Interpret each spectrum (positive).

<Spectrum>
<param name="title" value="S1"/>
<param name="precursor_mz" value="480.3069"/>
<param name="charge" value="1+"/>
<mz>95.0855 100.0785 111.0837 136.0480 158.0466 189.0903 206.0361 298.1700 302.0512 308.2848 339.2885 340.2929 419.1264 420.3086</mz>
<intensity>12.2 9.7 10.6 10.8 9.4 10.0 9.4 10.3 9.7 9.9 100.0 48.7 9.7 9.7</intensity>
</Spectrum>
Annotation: Assigned ions: 339.2885 C21H39O3+, 189.0903 C12H13O2+, 95.0855 C7H11+. [M+H]+ of LPE 18:1, C23H46NO7P (rule-based lipid annotation). Retention 407 s.

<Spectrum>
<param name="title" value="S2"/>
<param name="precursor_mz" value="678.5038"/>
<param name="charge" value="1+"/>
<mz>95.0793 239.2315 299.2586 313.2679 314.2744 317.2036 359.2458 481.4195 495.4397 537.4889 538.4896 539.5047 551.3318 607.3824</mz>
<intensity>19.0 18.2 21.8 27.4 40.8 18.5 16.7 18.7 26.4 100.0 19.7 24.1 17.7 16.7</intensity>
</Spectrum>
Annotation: Lipid: PE 31:0 (C36H72NO8P, [M+H]+). Retention 471 s.

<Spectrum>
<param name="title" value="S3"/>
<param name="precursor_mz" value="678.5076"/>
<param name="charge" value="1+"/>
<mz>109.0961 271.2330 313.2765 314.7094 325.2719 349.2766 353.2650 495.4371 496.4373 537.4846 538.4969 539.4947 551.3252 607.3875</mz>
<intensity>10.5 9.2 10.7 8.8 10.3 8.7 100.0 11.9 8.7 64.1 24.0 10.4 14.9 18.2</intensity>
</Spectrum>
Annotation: phosphatidylethanolamine; PE 31:0; C36H72NO8P; [M+H]+. Retention 504 s.

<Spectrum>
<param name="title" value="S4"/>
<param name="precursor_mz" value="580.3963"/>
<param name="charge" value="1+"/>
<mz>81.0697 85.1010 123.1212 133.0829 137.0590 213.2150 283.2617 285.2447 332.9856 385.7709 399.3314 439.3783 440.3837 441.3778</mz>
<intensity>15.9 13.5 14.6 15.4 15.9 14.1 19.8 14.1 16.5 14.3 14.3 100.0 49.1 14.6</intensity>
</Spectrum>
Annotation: Main product ions: 439.3783 C27H51O4+, 283.2617 C18H35O2+, 137.0590 C8H9O2+, 85.1010 C6H13+, 81.0697 C6H9+. PE 24:0, C29H58NO8P, [M+H]+; phosphatidylethanolamine by its class-specific fragments. Retention 525 s.

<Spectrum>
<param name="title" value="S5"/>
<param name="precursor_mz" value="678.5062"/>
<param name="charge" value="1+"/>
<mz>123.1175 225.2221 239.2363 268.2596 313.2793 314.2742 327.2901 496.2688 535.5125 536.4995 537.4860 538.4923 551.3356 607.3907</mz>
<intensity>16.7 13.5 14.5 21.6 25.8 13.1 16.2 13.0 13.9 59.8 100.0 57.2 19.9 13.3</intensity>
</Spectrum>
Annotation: Main product ions: 537.4860 C34H65O4+, 536.4995 C34H66NO3+, 327.2901 C20H39O3+, 123.1175 C9H15+. PE 31:0, C36H72NO8P, [M+H]+; phosphatidylethanolamine by its class-specific fragments. Retention 597 s.

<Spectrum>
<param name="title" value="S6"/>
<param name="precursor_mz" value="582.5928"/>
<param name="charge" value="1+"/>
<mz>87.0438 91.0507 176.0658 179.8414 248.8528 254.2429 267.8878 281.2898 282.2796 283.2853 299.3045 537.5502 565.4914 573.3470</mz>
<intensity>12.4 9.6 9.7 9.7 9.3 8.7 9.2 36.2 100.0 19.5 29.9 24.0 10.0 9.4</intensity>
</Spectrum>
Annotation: Ion formula C36H76N3O2+; adduct and structure open. Another ion of the same compound would help confirm this. Retention 630 s.

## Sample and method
Source given for the study: Homo sapiens
Mass spectrometer: maXis
Preparation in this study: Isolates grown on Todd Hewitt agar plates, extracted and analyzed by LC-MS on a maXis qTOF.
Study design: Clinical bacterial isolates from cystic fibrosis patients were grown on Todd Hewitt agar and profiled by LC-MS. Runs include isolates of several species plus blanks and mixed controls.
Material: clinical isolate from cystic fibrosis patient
Medium: Todd Hewitt agar
Title: CF Strains Todd Hewitt Agar
